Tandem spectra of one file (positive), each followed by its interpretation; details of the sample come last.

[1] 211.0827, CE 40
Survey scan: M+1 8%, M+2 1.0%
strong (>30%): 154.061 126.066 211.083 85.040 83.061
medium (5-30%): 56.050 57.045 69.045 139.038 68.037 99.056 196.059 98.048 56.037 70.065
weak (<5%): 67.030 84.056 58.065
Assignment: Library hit: 1,3,7-trimethyluric acid; C8H10N4O3; [M+H]+; Cn1c(=O)c2c([nH]c(=O)n2C)n(C)c1=O. A positional isomer or stereoisomer could give the same spectrum. Belongs to Imidazopyrimidines. It comes off at 202 s.
Assigned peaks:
- 56.050 C3H6N+ loss of C5H5N3O3
- 57.045 C2H5N2+ loss of C6H6N2O3
- 58.065 C3H8N+ loss of C5H3N3O3
- 67.030 C3H3N2+ loss of C5H8N2O3
- 69.045 C3H5N2+ loss of C5H6N2O3
- 83.061 C4H7N2+ loss of C4H4N2O3
- 85.040 C3H5N2O+ loss of C5H6N2O2
- 99.056 C4H7N2O+ loss of C4H4N2O2
- 126.066 C5H8N3O+ loss of C3H3NO2
- 139.038 C5H5N3O2+•
- 154.061 C6H8N3O2+ loss of C2H3NO
- 196.059 C7H8N4O3+•
- 211.083 C8H11N4O3+ precursor

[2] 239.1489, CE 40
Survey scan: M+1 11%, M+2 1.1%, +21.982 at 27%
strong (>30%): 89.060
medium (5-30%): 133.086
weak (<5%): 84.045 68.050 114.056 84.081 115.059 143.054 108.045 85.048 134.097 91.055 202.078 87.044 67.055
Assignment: Ion formula C10H23O6+; adduct and structure open. Confidence 0.95. It comes off at 204 s.
Candidates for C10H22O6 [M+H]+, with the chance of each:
- pentaethylene glycol, OCCOCCOCCOCCOCCO, p=0.44
- something else, p=0.56
Assigned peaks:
- 89.060 C4H9O2+ loss of C6H14O4
- 133.086 C6H13O3+ loss of C4H10O3

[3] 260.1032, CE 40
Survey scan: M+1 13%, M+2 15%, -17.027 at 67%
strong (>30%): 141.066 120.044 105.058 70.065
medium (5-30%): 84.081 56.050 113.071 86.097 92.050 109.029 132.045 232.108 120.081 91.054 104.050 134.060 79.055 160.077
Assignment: Ion formula probably C13H14N3O3+. Confidence 0.84. It comes off at 205 s.
Assigned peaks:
- 56.050 C3H6N+
- 70.065 C4H8N+ loss of C9H6N2O3
- 79.055 C6H7+ loss of C7H7N3O3
- 84.081 C5H10N+ loss of C8H4N2O3
- 91.054 C7H7+ loss of C6H7N3O3
- 92.050 C6H6N+ loss of C7H8N2O3
- 104.050 C7H6N+ loss of C6H8N2O3
- 105.058 C7H7N+•
- 109.029 C6H5O2+ loss of C7H9N3O
- 113.071 C5H9N2O+ loss of C8H5NO2
- 120.044 C7H6NO+ loss of C6H8N2O2
- 120.081 C8H10N+ loss of C5H4N2O3
- 132.045 C8H6NO+ loss of C5H8N2O2
- 134.060 C8H8NO+ loss of C5H6N2O2
- 141.066 C6H9N2O2+ loss of C7H5NO
- 160.077 C10H10NO+ loss of C3H4N2O2
- 232.108 C12H14N3O2+ loss of CO

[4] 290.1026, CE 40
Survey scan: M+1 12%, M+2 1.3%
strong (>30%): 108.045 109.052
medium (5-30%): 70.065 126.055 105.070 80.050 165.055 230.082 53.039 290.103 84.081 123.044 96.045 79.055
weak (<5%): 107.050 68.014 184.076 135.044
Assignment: Ion formula probably C15H16NO5+. Confidence 0.86. It comes off at 209 s.
Assigned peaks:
- 53.039 C4H5+
- 70.065 C4H8N+
- 79.055 C6H7+
- 80.050 C5H6N+
- 84.081 C5H10N+
- 96.045 C5H6NO+ loss of C10H10O4
- 105.070 C8H9+ loss of C7H7NO5
- 108.045 C6H6NO+ loss of C9H10O4
- 109.052 C6H7NO+•
- 123.044 C7H7O2+ loss of C8H9NO3
- 126.055 C6H8NO2+ loss of C9H8O3
- 165.055 C9H9O3+ loss of C6H7NO2
- 230.082 C13H12NO3+ loss of C2H4O2
- 290.103 C15H16NO5+ precursor

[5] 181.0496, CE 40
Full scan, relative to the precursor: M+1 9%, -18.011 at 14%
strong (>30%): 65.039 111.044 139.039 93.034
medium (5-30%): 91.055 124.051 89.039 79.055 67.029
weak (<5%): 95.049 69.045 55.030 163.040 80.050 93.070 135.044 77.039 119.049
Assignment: Ion formula C9H9O4+; adduct and structure open. Confidence 0.99. It comes off at 219 s.
Assigned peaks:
- 65.039 C5H5+ loss of C4H4O4
- 79.055 C6H7+ loss of C3H2O4
- 89.039 C7H5+ loss of C2H4O4
- 91.055 C7H7+ loss of C2H2O4
- 93.034 C6H5O+ loss of C3H4O3
- 95.049 C6H7O+ loss of C3H2O3
- 111.044 C6H7O2+ loss of C3H2O2
- 139.039 C7H7O3+ loss of C2H2O

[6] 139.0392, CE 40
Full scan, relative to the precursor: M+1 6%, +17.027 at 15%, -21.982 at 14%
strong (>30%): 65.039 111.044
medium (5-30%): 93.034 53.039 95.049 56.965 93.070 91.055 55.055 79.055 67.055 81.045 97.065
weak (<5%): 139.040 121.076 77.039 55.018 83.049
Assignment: Ion formula C7H7O3+; adduct and structure open. Confidence 1.00. Co-elutes with scan 5, which gives this ion as a fragment: possibly formed in the source. It comes off at 220 s.
Assigned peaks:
- 53.039 C4H5+ loss of C3H2O3
- 55.055 C4H7+ loss of C3O3
- 65.039 C5H5+ loss of C2H2O3
- 67.055 C5H7+ loss of C2O3
- 77.039 C6H5+ loss of CH2O3
- 93.034 C6H5O+ loss of CH2O2
- 95.049 C6H7O+ loss of CO2
- 111.044 C6H7O2+ loss of CO
- 139.040 C7H7O3+ precursor

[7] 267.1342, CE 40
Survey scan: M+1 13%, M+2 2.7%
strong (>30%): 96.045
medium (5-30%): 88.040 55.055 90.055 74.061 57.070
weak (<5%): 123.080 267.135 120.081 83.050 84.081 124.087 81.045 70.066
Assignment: Ion formula C13H19N2O4+; adduct and structure open. Likely class: Carboxylic acids and derivatives. Confidence 0.94. It comes off at 221 s.
Assigned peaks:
- 55.055 C4H7+
- 57.070 C4H9+
- 74.061 C3H8NO+ loss of C10H11NO3
- 88.040 C3H6NO2+ loss of C10H13NO2
- 90.055 C3H8NO2+ loss of C10H11NO2
- 96.045 C5H6NO+ loss of C8H13NO3
- 267.135 C13H19N2O4+ precursor

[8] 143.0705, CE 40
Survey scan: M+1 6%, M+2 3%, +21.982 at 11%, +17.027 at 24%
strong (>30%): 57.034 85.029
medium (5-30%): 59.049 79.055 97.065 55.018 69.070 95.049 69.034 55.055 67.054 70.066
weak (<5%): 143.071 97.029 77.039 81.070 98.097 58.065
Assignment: Ion formula C7H11O3+; adduct and structure open. Confidence 0.99. It comes off at 223 s.
Assigned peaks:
- 55.018 C3H3O+ loss of C4H8O2
- 55.055 C4H7+ loss of C3H4O3
- 57.034 C3H5O+ loss of C4H6O2
- 59.049 C3H7O+ loss of C4H4O2
- 67.054 C5H7+ loss of C2H4O3
- 69.034 C4H5O+ loss of C3H6O2
- 69.070 C5H9+ loss of C2H2O3
- 79.055 C6H7+ loss of CH2O2 + H2O
- 85.029 C4H5O2+ loss of C3H6O
- 95.049 C6H7O+ loss of CH4O2
- 97.029 C5H5O2+ loss of C2H6O
- 97.065 C6H9O+ loss of CH2O2
- 143.071 C7H11O3+ precursor

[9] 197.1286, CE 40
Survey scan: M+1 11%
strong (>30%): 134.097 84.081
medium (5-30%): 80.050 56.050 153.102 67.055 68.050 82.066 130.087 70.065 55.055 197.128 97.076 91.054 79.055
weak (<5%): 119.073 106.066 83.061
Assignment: Ion C10H17N2O2+, likely [M+H]+ of C10H16N2O2; structure open. Likely class: Carboxylic acids and derivatives. Confidence 0.97. It comes off at 227 s.
Candidates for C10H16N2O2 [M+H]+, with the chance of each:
- alpha-Amino-1H-pyrrole-1-hexanoic acid, NC(CCCCn1cccc1)C(=O)O, p=0.36
- C=CC#CNCCCCC(N)C(=O)O (in silico), p=0.08
- something else, p=0.56
Assigned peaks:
- 55.055 C4H7+ loss of C6H10N2O2
- 56.050 C3H6N+ loss of C7H11NO2
- 67.055 C5H7+ loss of C5H10N2O2
- 68.050 C4H6N+ loss of C6H11NO2
- 70.065 C4H8N+ loss of C6H9NO2
- 79.055 C6H7+ loss of C4H10N2O2
- 80.050 C5H6N+ loss of C5H11NO2
- 82.066 C5H8N+ loss of C5H9NO2
- 83.061 C4H7N2+ loss of C6H10O2
- 84.081 C5H10N+ loss of C5H7NO2
- 91.054 C7H7+ loss of C3H10N2O2
- 97.076 C5H9N2+ loss of C5H8O2
- 106.066 C7H8N+ loss of C3H9NO2
- 130.087 C6H12NO2+ loss of C4H5N
- 134.097 C9H12N+ loss of CH5NO2
- 153.102 C8H13N2O+ loss of C2H4O
- 197.128 C10H17N2O2+ precursor

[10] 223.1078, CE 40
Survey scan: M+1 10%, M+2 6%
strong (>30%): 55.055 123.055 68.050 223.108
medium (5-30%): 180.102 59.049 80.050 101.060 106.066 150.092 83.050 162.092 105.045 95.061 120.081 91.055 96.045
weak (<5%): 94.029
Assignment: Ion formula C11H15N2O3+; adduct and structure open. Confidence 0.96. It comes off at 229 s.
Assigned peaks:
- 55.055 C4H7+ loss of C7H8N2O3
- 59.049 C3H7O+ loss of C8H8N2O2
- 68.050 C4H6N+ loss of C7H9NO3
- 80.050 C5H6N+ loss of C6H9NO3
- 83.050 C5H7O+ loss of C6H8N2O2
- 91.055 C7H7+ loss of C4H8N2O3
- 94.029 C5H4NO+ loss of C6H11NO2
- 95.061 C5H7N2+ loss of C6H8O3
- 96.045 C5H6NO+ loss of C6H9NO2
- 101.060 C5H9O2+ loss of C6H6N2O
- 105.045 C6H5N2+ loss of C5H10O3
- 106.066 C7H8N+ loss of C4H7NO3
- 120.081 C8H10N+ loss of C3H5NO3
- 123.055 C6H7N2O+ loss of C5H8O2
- 150.092 C9H12NO+ loss of C2H3NO2
- 162.092 C10H12NO+ loss of CH3NO2
- 180.102 C10H14NO2+ loss of HNCO
- 223.108 C11H15N2O3+ precursor

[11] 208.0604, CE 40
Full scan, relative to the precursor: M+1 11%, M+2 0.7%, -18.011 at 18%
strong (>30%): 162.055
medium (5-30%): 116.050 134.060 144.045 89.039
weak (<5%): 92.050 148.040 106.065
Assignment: Ion C10H10NO4+, likely [M+H]+ of C10H9NO4; structure open. Likely class: Indoles and derivatives. Confidence 0.99. It comes off at 229 s.
Candidates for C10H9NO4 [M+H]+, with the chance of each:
- 2-(7-hydroxy-2-oxo-1,3-dihydroindol-3-yl)acetic acid, O=C(O)CC1C(=O)Nc2c(O)cccc21, p=0.14
- 2-(6-hydroxy-2-oxo-1,3-dihydroindol-3-yl)acetic acid, O=C(O)CC1C(=O)Nc2cc(O)ccc21, p=0.05
- 2-(5-hydroxy-2-oxo-1,3-dihydroindol-3-yl)acetic acid, O=C(O)CC1C(=O)Nc2ccc(O)cc21 (in silico), p=0.03
- something else, p=0.78
Assigned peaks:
- 89.039 C7H5+ loss of C3H5NO4
- 92.050 C6H6N+ loss of C4H4O4
- 116.050 C8H6N+ loss of C2H4O4
- 134.060 C8H8NO+ loss of C2H2O3
- 144.045 C9H6NO+ loss of CH2O2 + H2O
- 162.055 C9H8NO2+ loss of CH2O2

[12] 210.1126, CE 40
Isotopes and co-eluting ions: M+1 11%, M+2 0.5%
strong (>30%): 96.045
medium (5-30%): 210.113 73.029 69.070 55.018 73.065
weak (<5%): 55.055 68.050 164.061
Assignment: Ion formula probably C11H16NO3+. Confidence 0.58. It comes off at 234 s.
Candidates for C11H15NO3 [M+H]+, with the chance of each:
- 6-(4-oxo-1-pyridinyl)hexanoic acid, O=C(O)CCCCCn1ccc(=O)cc1, p=0.11
- 6-pyridin-3-yloxyhexanoic acid, O=C(O)CCCCCOc1cccnc1, p=0.05
- something else, p=0.84
Assigned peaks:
- 55.018 C3H3O+ loss of C8H13NO2
- 55.055 C4H7+ loss of C7H9NO3
- 68.050 C4H6N+ loss of C7H10O3
- 69.070 C5H9+ loss of C6H7NO3
- 73.029 C3H5O2+ loss of C8H11NO
- 73.065 C4H9O+ loss of C7H7NO2
- 96.045 C5H6NO+ loss of C6H10O2
- 210.113 C11H16NO3+ precursor

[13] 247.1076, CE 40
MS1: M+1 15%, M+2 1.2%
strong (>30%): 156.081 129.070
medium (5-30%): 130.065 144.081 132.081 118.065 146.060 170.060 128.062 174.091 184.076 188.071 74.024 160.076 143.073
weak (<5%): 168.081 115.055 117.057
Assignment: Ion C13H15N2O3+, likely [M+H]+ of C13H14N2O3; structure open. Confidence 0.98. It comes off at 238 s.
Candidates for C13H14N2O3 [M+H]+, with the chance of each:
- O=C(O)C1Cc2c([nH]c3ccccc23)C(CO)N1, p=0.38
- 3-(2-acetyl-1H-indol-3-yl)-2-aminopropanoic acid, CC(=O)c1[nH]c2ccccc2c1CC(N)C(=O)O, p=0.04
- 3-(3-acetylindol-3-yl)-2-aminopropanoic acid, CC(=O)C1(CC(N)C(=O)O)C=Nc2ccccc21, p=0.03
- something else, p=0.55
Assigned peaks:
- 74.024 C2H4NO2+ loss of C11H11NO
- 118.065 C8H8N+ loss of C5H7NO3
- 128.062 C10H8+•
- 129.070 C10H9+ loss of C3H6N2O3
- 130.065 C9H8N+ loss of C4H7NO3
- 132.081 C9H10N+ loss of C4H5NO3
- 144.081 C10H10N+ loss of C3H5NO3
- 146.060 C9H8NO+ loss of C4H7NO2
- 156.081 C11H10N+ loss of C2H5NO3
- 160.076 C10H10NO+ loss of C3H5NO2
- 170.060 C11H8NO+ loss of C2H7NO2
- 174.091 C11H12NO+ loss of C2H3NO2
- 184.076 C12H10NO+ loss of CH5NO2
- 188.071 C11H10NO2+ loss of C2H5NO

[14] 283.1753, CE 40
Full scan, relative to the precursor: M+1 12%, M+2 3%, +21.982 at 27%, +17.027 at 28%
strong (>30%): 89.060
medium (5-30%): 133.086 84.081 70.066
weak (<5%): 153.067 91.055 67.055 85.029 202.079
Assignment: Best structure, with high confidence: Hexaethylene glycol, OCCOCCOCCOCCOCCOCCO (C12H26O7, [M+H]+). Likely class: Organooxygen compounds. Confidence 0.92. It comes off at 239 s.
Candidates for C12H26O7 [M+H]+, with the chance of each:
- Hexaethylene glycol, OCCOCCOCCOCCOCCOCCO, p=0.92
- something else, p=0.08
Assigned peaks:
- 89.060 C4H9O2+ (piece *CCOCCO)
- 133.086 C6H13O3+ (piece *CCOCCOCCO)

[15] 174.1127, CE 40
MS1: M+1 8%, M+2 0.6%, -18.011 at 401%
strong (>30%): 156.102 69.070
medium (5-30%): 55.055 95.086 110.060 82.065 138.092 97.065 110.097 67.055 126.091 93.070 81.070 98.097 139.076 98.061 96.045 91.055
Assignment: Ion C8H16NO3+, likely [M+H]+ of C8H15NO3; structure open. Confidence 0.92. It comes off at 240 s.
Assigned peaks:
- 55.055 C4H7+ loss of C4H9NO3
- 67.055 C5H7+ loss of C3H9NO3
- 69.070 C5H9+ loss of C3H7NO3
- 81.070 C6H9+ loss of C2H7NO3
- 82.065 C5H8N+ loss of C3H8O3
- 91.055 C7H7+ loss of CH9NO3
- 93.070 C7H9+ loss of CH7NO3
- 95.086 C7H11+ loss of CH5NO3
- 96.045 C5H6NO+ loss of C3H10O2
- 97.065 C6H9O+ loss of C2H7NO2
- 98.061 C5H8NO+ loss of C3H8O2
- 98.097 C6H12N+ loss of C2H4O3
- 110.060 C6H8NO+ loss of C2H8O2
- 110.097 C7H12N+ loss of CH2O2 + H2O
- 126.091 C7H12NO+ loss of CH4O2
- 138.092 C8H12NO+ loss of 2 H2O
- 139.076 C8H11O2+ loss of H2O + NH3
- 156.102 C8H14NO2+ loss of H2O

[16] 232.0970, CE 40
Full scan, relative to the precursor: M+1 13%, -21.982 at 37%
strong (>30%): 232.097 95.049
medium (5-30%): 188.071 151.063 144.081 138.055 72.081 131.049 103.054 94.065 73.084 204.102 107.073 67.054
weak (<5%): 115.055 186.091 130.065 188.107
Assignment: Ion formula probably C13H14NO3+. Confidence 0.86. It comes off at 240 s.
Assigned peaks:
- 67.054 C5H7+ loss of C8H7NO3
- 94.065 C6H8N+ loss of C7H6O3
- 95.049 C6H7O+ loss of C7H7NO2
- 103.054 C8H7+ loss of C5H7NO3
- 115.055 C9H7+ loss of C4H7NO3
- 130.065 C9H8N+ loss of C4H6O3
- 131.049 C9H7O+ loss of C4H7NO2
- 138.055 C7H8NO2+ loss of C6H6O
- 144.081 C10H10N+ loss of C3H4O3
- 151.063 C8H9NO2+•
- 186.091 C12H12NO+ loss of CH2O2
- 188.071 C11H10NO2+ loss of C2H4O
- 188.107 C12H14NO+ loss of CO2
- 204.102 C12H14NO2+ loss of CO
- 232.097 C13H14NO3+ precursor

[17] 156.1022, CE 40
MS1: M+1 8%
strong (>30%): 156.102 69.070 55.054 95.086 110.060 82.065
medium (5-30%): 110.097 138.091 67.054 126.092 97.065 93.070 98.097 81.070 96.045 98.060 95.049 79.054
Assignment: Ion formula C8H14NO2+; adduct and structure open. Confidence 0.99. It comes off at 242 s.
Assigned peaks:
- 55.054 C4H7+ loss of C4H7NO2
- 67.054 C5H7+ loss of C3H7NO2
- 69.070 C5H9+ loss of C3H5NO2
- 79.054 C6H7+ loss of C2H7NO2
- 81.070 C6H9+ loss of C2H5NO2
- 82.065 C5H8N+ loss of C3H6O2
- 93.070 C7H9+ loss of CH5NO2
- 95.049 C6H7O+ loss of C2H7NO
- 95.086 C7H11+ loss of CH3NO2
- 96.045 C5H6NO+ loss of C3H8O
- 97.065 C6H9O+ loss of C2H5NO
- 98.060 C5H8NO+ loss of C3H6O
- 98.097 C6H12N+ loss of C2H2O2
- 110.060 C6H8NO+ loss of C2H6O
- 110.097 C7H12N+ loss of CH2O2
- 126.092 C7H12NO+ loss of CH2O
- 138.091 C8H12NO+ loss of H2O
- 156.102 C8H14NO2+ precursor

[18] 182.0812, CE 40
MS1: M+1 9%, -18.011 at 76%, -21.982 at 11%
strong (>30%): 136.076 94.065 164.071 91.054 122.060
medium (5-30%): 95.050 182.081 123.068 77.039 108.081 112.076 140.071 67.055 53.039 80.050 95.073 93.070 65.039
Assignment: Ion formula C9H12NO3+; adduct and structure open. Confidence 0.99. It comes off at 244 s.
Assigned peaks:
- 53.039 C4H5+ loss of C5H7NO3
- 65.039 C5H5+ loss of C4H7NO3
- 67.055 C5H7+ loss of C4H5NO3
- 77.039 C6H5+ loss of C3H7NO3
- 80.050 C5H6N+ loss of C4H6O3
- 91.054 C7H7+ loss of C2H5NO3
- 93.070 C7H9+ loss of C2H3NO3
- 94.065 C6H8N+ loss of C3H4O3
- 95.050 C6H7O+ loss of C3H5NO2
- 108.081 C7H10N+ loss of C2H2O3
- 112.076 C6H10NO+ loss of C3H2O2
- 122.060 C7H8NO+ loss of C2H4O2
- 123.068 C7H9NO+•
- 136.076 C8H10NO+ loss of CH2O2
- 140.071 C7H10NO2+ loss of C2H2O
- 164.071 C9H10NO2+ loss of H2O
- 182.081 C9H12NO3+ precursor

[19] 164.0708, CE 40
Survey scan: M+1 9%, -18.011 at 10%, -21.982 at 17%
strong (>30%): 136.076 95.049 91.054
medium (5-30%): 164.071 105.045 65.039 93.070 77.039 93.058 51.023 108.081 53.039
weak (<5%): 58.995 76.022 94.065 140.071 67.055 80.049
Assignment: Ion formula C9H10NO2+; adduct and structure open. Confidence 1.00. It comes off at 245 s.
Assigned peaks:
- 51.023 C4H3+ loss of C5H7NO2
- 53.039 C4H5+ loss of C5H5NO2
- 65.039 C5H5+ loss of C4H5NO2
- 77.039 C6H5+ loss of C3H5NO2
- 91.054 C7H7+ loss of C2H3NO2
- 93.070 C7H9+ loss of C2HNO2
- 94.065 C6H8N+ loss of C3H2O2
- 95.049 C6H7O+ loss of C3H3NO
- 108.081 C7H10N+ loss of C2O2
- 136.076 C8H10NO+ loss of CO
- 164.071 C9H10NO2+ precursor

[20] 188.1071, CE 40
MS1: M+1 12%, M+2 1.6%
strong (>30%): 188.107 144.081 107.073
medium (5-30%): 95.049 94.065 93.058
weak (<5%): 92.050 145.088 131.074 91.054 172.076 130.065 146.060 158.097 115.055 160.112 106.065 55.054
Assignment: Ion formula C12H14NO+; adduct and structure open. Likely class: Pyridines and derivatives. Confidence 0.95. It comes off at 248 s.
Assigned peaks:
- 91.054 C7H7+ loss of C5H7NO
- 92.050 C6H6N+ loss of C6H8O
- 93.058 C6H7N+•
- 94.065 C6H8N+ loss of C6H6O
- 95.049 C6H7O+ loss of C6H7N
- 107.073 C7H9N+•
- 115.055 C9H7+ loss of C3H7NO
- 130.065 C9H8N+ loss of C3H6O
- 144.081 C10H10N+ loss of C2H4O
- 146.060 C9H8NO+ loss of C3H6
- 158.097 C11H12N+ loss of CH2O
- 160.112 C11H14N+ loss of CO
- 172.076 C11H10NO+ loss of CH4
- 188.107 C12H14NO+ precursor

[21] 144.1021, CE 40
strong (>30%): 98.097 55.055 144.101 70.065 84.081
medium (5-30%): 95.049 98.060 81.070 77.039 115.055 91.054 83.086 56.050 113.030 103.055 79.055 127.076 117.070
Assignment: Ion formula C7H14NO2+; adduct and structure open. Confidence 0.94. It comes off at 251 s.
Assigned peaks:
- 55.055 C4H7+ loss of C3H7NO2
- 56.050 C3H6N+ loss of C4H8O2
- 70.065 C4H8N+ loss of C3H6O2
- 77.039 C6H5+ loss of CH9NO2
- 79.055 C6H7+ loss of CH7NO2
- 81.070 C6H9+ loss of CH5NO2
- 83.086 C6H11+ loss of CH3NO2
- 84.081 C5H10N+ loss of C2H4O2
- 91.054 C7H7+ loss of 2 H2O + NH3
- 95.049 C6H7O+ loss of CH7NO
- 98.060 C5H8NO+ loss of C2H6O
- 98.097 C6H12N+ loss of CH2O2
- 127.076 C7H11O2+ loss of NH3
- 144.101 C7H14NO2+ precursor

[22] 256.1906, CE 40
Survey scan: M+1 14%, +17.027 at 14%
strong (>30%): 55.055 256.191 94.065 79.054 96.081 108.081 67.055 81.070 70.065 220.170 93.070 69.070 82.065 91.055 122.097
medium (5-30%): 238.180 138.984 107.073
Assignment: Ion formula C14H26NO3+; adduct and structure open. Confidence 1.00. It comes off at 252 s.
Assigned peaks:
- 55.055 C4H7+
- 67.055 C5H7+ loss of C9H19NO3
- 69.070 C5H9+ loss of C9H17NO3
- 70.065 C4H8N+ loss of C10H18O3
- 79.054 C6H7+ loss of C8H19NO3
- 81.070 C6H9+ loss of C8H17NO3
- 82.065 C5H8N+ loss of C9H18O3
- 91.055 C7H7+ loss of C7H19NO3
- 93.070 C7H9+ loss of C7H17NO3
- 94.065 C6H8N+ loss of C8H18O3
- 96.081 C6H10N+ loss of C8H16O3
- 107.073 C7H9N+•
- 108.081 C7H10N+ loss of C7H16O3
- 122.097 C8H12N+ loss of C6H14O3
- 220.170 C14H22NO+ loss of 2 H2O
- 238.180 C14H24NO2+ loss of H2O
- 256.191 C14H26NO3+ precursor

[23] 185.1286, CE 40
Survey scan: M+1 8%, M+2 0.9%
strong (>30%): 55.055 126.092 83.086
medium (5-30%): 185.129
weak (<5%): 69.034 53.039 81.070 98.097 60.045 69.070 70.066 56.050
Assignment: Ion formula C9H17N2O2+; adduct and structure open. Confidence 0.97. It comes off at 259 s.
Assigned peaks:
- 55.055 C4H7+ loss of C5H10N2O2
- 69.034 C4H5O+ loss of C5H12N2O
- 83.086 C6H11+ loss of C3H6N2O2
- 126.092 C7H12NO+ loss of C2H5NO
- 185.129 C9H17N2O2+ precursor

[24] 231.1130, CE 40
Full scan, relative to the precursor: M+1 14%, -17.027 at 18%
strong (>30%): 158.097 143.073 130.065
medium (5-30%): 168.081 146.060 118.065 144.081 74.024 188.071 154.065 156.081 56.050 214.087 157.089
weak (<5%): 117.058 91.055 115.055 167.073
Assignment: Neutral formula C13H14N2O2 ([M+H]+); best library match Tetrahydroharman-3-carboxylic acid, SMILES C1c2c([nH]c3ccccc23)C(C)NC1C(=O)O. (Alkaloids and derivatives > Harmala alkaloids). It comes off at 261 s.
Assigned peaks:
- 56.050 C3H6N+ loss of C10H9NO2
- 74.024 C2H4NO2+ loss of C11H11N
- 115.055 C9H7+ loss of C4H8N2O2
- 118.065 C8H8N+ loss of C5H7NO2
- 130.065 C9H8N+ indolylmethyl (quinolinium)
- 143.073 C10H9N+•
- 144.081 C10H10N+ loss of C3H5NO2
- 146.060 C9H8NO+ loss of C4H7NO
- 154.065 C11H8N+ loss of C2H7NO2
- 156.081 C11H10N+ loss of C2H5NO2
- 158.097 C11H12N+ loss of C2H3NO2
- 168.081 C12H10N+ loss of CH5NO2
- 188.071 C11H10NO2+ loss of C2H5N
- 214.087 C13H12NO2+ loss of NH3

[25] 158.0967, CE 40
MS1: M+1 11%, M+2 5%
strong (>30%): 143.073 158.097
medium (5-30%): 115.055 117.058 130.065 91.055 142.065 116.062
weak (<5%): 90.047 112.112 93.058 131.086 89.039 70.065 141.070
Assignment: Ion formula C11H12N+; adduct and structure open. May be an in-source fragment. Confidence 1.00. It comes off at 262 s.
Assigned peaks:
- 91.055 C7H7+ loss of C4H5N
- 115.055 C9H7+ loss of C2H5N
- 117.058 C8H7N+•
- 130.065 C9H8N+ loss of C2H4
- 142.065 C10H8N+ loss of CH4
- 143.073 C10H9N+•
- 158.097 C11H12N+ precursor

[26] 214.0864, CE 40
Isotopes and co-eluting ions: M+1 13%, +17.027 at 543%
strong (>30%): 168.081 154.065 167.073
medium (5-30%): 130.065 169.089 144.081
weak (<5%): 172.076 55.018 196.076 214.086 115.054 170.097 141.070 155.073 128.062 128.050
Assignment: Ion C13H12NO2+, likely [M+H]+ of C13H11NO2; structure open. Confidence 0.94. It comes off at 263 s.
Candidates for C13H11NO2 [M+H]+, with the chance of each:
- 5-(1H-indol-3-yl)penta-2,4-dienoic acid, O=C(O)C=CC=Cc1c[nH]c2ccccc12, p=0.07
- 2-(3H-pyrrolo[1,2-a]indol-3-yl)acetic acid, O=C(O)CC1C=Cn2c1cc1ccccc12, p=0.05
- something else, p=0.88
Assigned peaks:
- 130.065 C9H8N+ loss of C4H4O2
- 144.081 C10H10N+ loss of C3H2O2
- 154.065 C11H8N+ loss of C2H4O2
- 167.073 C12H9N+•
- 168.081 C12H10N+ loss of CH2O2
- 172.076 C11H10NO+ loss of C2H2O
- 214.086 C13H12NO2+ precursor

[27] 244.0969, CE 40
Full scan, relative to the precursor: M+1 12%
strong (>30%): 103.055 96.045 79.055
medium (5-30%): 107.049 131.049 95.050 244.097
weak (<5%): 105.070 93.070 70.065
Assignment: Ion formula C14H14NO3+; adduct and structure open. Confidence 0.94. It comes off at 273 s.
Candidates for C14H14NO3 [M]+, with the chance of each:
- 2-(3-hydroxypyridin-1-ium-1-yl)-3-phenylpropanoate, O=C(O)C(Cc1ccccc1)[n+]1cccc(O)c1, p=0.30
- something else, p=0.70
Assigned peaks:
- 79.055 C6H7+ loss of C8H7NO3
- 95.050 C6H7O+ loss of C8H7NO2
- 96.045 C5H6NO+ loss of C9H8O2
- 103.055 C8H7+ loss of C6H7NO3
- 107.049 C7H7O+ loss of C7H7NO2
- 131.049 C9H7O+ loss of C5H7NO2
- 244.097 C14H14NO3+ precursor

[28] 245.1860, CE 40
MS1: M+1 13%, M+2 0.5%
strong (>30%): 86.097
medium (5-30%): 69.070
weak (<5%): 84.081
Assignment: Ion C12H25N2O3+, likely [M+H]+ of C12H24N2O3; structure open. Likely class: Carboxylic acids and derivatives. Confidence 0.99. It comes off at 278 s.
Assigned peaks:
- 69.070 C5H9+ loss of C7H16N2O3
- 86.097 C5H12N+ loss of C7H13NO3

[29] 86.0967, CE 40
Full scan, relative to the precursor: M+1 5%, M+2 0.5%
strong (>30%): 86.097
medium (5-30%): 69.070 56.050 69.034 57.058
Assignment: Ion formula C5H12N+; adduct and structure open. May be an in-source fragment. Confidence 1.00. It comes off at 279 s.
Assigned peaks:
- 56.050 C3H6N+ loss of C2H6
- 69.070 C5H9+ loss of NH3
- 86.097 C5H12N+ precursor

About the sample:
Organism: Homo sapiens
Instrument: Thermo Fusion Tribrid Orbitrap
Extract: 80% methanol with 0.1% formic acid
Material: feces
This injection: chromatography: Reversed phase; BEH C18 column (2.1 × 100 mm, 1.7 µm particle size; ); treatment: defined diet
Study: Global profiling for human feces
